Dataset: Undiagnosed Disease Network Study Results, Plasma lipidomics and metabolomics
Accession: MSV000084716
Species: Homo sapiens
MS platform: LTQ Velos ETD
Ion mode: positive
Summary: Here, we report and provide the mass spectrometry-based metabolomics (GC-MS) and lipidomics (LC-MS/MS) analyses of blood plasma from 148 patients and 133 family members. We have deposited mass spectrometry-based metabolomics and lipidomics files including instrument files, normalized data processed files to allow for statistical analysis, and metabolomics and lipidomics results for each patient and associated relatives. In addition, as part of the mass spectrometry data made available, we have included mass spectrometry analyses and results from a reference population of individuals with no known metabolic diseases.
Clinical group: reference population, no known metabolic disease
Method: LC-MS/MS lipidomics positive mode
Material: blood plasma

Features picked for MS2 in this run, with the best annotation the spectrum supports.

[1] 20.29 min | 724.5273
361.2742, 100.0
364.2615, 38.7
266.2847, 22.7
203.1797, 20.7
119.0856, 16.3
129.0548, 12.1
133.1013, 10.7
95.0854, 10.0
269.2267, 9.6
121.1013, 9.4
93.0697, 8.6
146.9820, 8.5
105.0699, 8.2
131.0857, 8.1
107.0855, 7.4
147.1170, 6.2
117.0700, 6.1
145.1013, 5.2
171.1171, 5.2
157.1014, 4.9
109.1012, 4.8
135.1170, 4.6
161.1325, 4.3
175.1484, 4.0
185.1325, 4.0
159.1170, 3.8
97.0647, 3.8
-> The ion is C41H75NO7P+.

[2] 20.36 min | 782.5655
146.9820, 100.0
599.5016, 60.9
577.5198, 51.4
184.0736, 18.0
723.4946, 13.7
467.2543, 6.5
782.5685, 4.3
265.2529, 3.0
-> Lipid PC 34:1 (C42H82NO8P, [M+Na]+); chains and positions are not fixed.

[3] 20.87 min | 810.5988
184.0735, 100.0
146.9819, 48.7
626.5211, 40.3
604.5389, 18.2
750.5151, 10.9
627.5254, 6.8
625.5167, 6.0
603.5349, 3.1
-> Fragments: 625.5167 C34H74O7P+, 184.0735 C5H15NO4P+. C46H85NO8P+; most likely C46H84NO8P as [M+H]+. No structure assigned.

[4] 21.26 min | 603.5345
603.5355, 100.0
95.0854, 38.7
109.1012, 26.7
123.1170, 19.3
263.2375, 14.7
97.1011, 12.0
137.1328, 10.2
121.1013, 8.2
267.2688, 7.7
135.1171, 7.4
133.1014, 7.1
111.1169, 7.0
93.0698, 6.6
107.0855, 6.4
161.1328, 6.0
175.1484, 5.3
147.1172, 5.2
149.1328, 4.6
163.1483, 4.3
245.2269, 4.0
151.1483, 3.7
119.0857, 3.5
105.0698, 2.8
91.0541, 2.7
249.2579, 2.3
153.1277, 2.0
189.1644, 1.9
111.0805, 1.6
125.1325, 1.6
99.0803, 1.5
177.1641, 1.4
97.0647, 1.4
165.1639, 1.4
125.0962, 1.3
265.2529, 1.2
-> C39H71O4+; most likely C39H72O5 as [M+H-H2O]+. No structure assigned.

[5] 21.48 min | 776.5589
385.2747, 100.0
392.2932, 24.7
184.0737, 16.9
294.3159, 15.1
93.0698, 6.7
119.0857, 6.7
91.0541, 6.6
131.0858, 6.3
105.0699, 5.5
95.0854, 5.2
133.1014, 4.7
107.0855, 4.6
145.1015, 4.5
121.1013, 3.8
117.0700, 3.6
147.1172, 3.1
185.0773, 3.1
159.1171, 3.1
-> Peaks explained: 392.2932 C20H43NO4P+, 385.2747 C25H37O3+, 294.3159 C20H40N+, 184.0737 C5H15NO4P+, 119.0857 C9H11+, 93.0698 C7H9+. The ion is C45H79NO7P+. Class: Glycerophospholipids.

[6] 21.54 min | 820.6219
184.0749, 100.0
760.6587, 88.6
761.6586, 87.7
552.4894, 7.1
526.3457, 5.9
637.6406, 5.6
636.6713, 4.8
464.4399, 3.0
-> Level 3: PC O-40:6 | C48H86NO7P | [M+H]+.

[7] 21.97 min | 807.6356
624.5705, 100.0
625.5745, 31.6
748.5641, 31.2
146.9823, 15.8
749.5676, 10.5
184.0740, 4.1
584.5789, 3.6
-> Main product ions: 748.5641 C42H80NNaO6P+, 146.9823 C2H5NaO4P+. Lipid SM 40:2;O2 (C45H89N2O6P, [M+Na]+); chains and positions are not fixed.

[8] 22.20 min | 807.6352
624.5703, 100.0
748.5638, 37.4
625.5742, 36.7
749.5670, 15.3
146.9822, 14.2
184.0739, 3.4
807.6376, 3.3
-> Lipid SM 40:2;O2 (C45H89N2O6P, [M+Na]+); chains and positions are not fixed.

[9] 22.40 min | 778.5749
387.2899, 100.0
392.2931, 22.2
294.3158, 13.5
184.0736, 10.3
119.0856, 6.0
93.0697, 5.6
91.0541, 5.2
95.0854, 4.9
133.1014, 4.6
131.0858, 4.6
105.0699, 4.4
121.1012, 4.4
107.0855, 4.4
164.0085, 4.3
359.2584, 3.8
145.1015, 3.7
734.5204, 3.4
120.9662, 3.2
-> Main product ions: 392.2931 C20H43NO4P+, 387.2899 C25H39O3+. The ion is C45H81NO7P+. Class: Glycerophospholipids.

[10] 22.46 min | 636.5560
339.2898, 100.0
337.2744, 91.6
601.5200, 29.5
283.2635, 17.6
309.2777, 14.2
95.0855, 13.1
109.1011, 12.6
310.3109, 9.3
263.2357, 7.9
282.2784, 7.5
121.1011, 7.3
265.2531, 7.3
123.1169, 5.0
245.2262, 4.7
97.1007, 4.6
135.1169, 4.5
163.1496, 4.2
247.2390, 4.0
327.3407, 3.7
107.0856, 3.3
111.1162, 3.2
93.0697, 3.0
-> diacylglycerol; DG 18:1_18:2; C39H70O5; [M+NH4]+.

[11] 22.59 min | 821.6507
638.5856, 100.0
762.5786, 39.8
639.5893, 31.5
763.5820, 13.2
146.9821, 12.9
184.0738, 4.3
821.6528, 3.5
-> C46H91N2NaO6P+; most likely C46H91N2O6P as [M+Na]+. No structure assigned. Class: Sphingolipids.

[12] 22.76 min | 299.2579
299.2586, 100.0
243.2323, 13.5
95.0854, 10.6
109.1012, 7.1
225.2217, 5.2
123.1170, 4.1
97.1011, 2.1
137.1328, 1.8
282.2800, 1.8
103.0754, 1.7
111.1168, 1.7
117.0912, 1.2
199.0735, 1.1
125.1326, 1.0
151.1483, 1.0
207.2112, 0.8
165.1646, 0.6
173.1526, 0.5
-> The ion is C18H35O3+.

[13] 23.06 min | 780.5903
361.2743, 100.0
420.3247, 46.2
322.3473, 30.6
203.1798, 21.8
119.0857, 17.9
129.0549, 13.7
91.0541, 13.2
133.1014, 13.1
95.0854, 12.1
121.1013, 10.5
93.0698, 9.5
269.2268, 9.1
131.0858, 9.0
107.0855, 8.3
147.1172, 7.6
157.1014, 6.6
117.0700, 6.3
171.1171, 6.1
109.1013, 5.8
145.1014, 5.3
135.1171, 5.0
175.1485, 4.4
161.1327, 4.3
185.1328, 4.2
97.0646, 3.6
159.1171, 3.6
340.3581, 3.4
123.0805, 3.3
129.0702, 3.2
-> The ion is C45H83NO7P+.

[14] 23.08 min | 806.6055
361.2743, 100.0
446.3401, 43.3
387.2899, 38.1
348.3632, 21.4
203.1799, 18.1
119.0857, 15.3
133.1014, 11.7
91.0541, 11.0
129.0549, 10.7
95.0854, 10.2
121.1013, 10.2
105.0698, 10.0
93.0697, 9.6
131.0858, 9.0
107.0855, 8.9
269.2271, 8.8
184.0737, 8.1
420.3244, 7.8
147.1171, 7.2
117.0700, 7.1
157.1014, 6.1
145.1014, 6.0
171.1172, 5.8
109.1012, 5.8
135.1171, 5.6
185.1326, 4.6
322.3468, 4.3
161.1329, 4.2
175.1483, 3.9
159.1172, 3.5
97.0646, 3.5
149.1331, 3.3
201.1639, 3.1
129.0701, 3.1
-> The ion is C47H85NO7P+.

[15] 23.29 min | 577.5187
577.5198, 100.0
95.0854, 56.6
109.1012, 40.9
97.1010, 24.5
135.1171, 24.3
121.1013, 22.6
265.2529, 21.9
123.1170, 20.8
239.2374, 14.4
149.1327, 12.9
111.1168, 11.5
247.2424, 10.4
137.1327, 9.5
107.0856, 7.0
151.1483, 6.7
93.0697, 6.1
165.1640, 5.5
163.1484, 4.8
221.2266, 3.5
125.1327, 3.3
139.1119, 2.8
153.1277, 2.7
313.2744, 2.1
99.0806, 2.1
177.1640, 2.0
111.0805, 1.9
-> Assigned ions: 135.1171 C10H15+, 109.1012 C8H13+, 97.1010 C7H13+, 95.0854 C7H11+. The ion is C37H69O4+.

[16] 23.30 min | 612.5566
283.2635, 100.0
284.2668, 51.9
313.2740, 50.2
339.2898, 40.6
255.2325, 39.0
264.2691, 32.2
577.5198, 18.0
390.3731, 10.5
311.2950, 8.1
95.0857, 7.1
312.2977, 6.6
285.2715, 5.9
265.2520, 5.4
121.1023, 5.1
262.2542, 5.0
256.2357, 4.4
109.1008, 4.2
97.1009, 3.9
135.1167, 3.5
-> The ion is C37H74NO5+.

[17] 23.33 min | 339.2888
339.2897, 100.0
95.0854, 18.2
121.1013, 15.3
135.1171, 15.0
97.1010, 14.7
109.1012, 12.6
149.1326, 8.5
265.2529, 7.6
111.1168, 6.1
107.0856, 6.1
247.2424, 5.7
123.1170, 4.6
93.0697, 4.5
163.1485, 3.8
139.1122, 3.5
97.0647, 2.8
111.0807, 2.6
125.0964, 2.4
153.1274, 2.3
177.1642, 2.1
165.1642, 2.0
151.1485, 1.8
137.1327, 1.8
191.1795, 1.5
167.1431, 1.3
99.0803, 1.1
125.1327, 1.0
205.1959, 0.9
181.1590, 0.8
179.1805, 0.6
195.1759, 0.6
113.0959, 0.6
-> Peaks explained: 121.1013 C9H13+, 95.0854 C7H11+. The ion is C21H39O3+.

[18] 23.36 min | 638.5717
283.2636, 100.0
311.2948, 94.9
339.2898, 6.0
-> Fragment formulas: 311.2948 C20H39O2+, 283.2636 C18H35O2+. C39H76NO5+; most likely C39H72O5 as [M+NH4]+. No structure assigned.
